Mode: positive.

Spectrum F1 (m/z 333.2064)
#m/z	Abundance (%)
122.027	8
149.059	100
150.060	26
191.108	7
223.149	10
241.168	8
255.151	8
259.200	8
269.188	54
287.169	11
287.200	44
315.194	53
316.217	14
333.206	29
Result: Ion C20H29O4+, likely [M+H]+ of C20H28O4; structure open. tR 3.0 min.
Candidates for C20H28O4 [M+H]+, with the chance of each: Marrubiin, CC1CC2OC(=O)C3(C)CCCC(C)(C23)C1(O)CCc1ccoc1 0.26 | CC12CCC3C(CC1=O)(C2)C(=O)CC1C(C)(C(=O)O)CCCC13C 0.05 | C=C1C(=O)C23CCC4C(C)(C(=O)O)CCCC4(C)C2CCC1(O)C3 0.05 | other 0.64
Annotated peaks: 149.059: C9H9O2+ | 191.108: C12H15O2+ | 223.149: C17H19+ | 269.188: C19H25O+ (loss of CH2O2 + H2O) | 287.200: C19H27O2+ (loss of CH2O2) | 315.194: C20H27O3+ (loss of H2O) | 333.206: C20H29O4+ (precursor)

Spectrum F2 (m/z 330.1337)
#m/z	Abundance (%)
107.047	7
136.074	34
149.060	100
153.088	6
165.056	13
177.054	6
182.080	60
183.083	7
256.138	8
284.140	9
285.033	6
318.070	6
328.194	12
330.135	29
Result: Ion C18H20NO5+, likely [M+H]+ of C18H19NO5; structure open. tR 2.7 min.
Annotated peaks: 149.060: C9H9O2+ | 177.054: C10H9O3+ | 182.080: C9H12NO3+ | 330.135: C18H20NO5+ (precursor)

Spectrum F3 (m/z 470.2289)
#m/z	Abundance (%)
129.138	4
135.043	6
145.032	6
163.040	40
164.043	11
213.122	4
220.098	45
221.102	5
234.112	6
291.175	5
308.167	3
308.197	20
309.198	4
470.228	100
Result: Level 3: C25H31N3O6 | [M+H]+ | Di-caffeoyl-spermidine or isomer | O=C(C=Cc1ccc(O)c(O)c1)NCCCCNCCCNC(=O)C=Cc1ccc(O)c(O)c1. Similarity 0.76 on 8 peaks. tR 2.5 min.
Annotated peaks: 129.138: C7H17N2+ | 163.040: C9H7O3+ | 220.098: C12H14NO3+ | 234.112: C13H16NO3+ | 291.175: C21H23O+ | 308.197: C16H26N3O3+ | 470.228: C25H32N3O6+ (precursor)

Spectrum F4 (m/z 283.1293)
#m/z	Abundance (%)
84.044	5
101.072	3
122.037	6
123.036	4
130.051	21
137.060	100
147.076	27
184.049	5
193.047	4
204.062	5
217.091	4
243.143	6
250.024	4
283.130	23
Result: Ion C13H19N2O5+, likely [M+H]+ of C13H18N2O5; structure open. Likely class: Carboxylic acids and derivatives. tR 0.6 min.
Candidates for C13H18N2O5 [M+H]+, with the chance of each: COc1cc(CNC(CCC(N)=O)C(=O)O)ccc1O 0.13 | COc1cc(CNC(=O)CCC(N)C(=O)O)ccc1O (in silico) 0.06 | other 0.81
Annotated peaks: 84.044: C4H6NO+ | 137.060: C8H9O2+ | 147.076: C5H11N2O3+ | 283.130: C13H19N2O5+ (precursor)

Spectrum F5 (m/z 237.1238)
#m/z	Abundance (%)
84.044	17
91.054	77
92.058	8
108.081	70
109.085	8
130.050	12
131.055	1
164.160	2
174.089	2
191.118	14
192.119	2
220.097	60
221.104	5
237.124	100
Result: Ion C12H17N2O3+, likely [M+H]+ of C12H16N2O3; structure open. Likely class: Carboxylic acids and derivatives. tR 1.0 min.
Candidates for C12H16N2O3 [M+H]+, with the chance of each: 2-amino-5-(benzylamino)-5-oxopentanoic acid, NC(CCC(=O)NCc1ccccc1)C(=O)O (in silico) 0.22 | other 0.78
Annotated peaks: 84.044: C4H6NO+ | 91.054: C7H7+ | 108.081: C7H10N+ | 130.050: C5H8NO3+ | 191.118: C11H15N2O+ (loss of CH2O2) | 220.097: C12H14NO3+ (loss of NH3) | 237.124: C12H17N2O3+ (precursor)

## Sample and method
Organism or sample type: Homo sapiens
Instrument: impact
Sample: material: feces; extract: ethanol-water (9:1); time: day 18; method: C18 reverse phase, ESI positive, Maxis Impact HD; clinical group: healthy
Dataset: Malawi Legume Study
Keywords: Stool, metabolomics
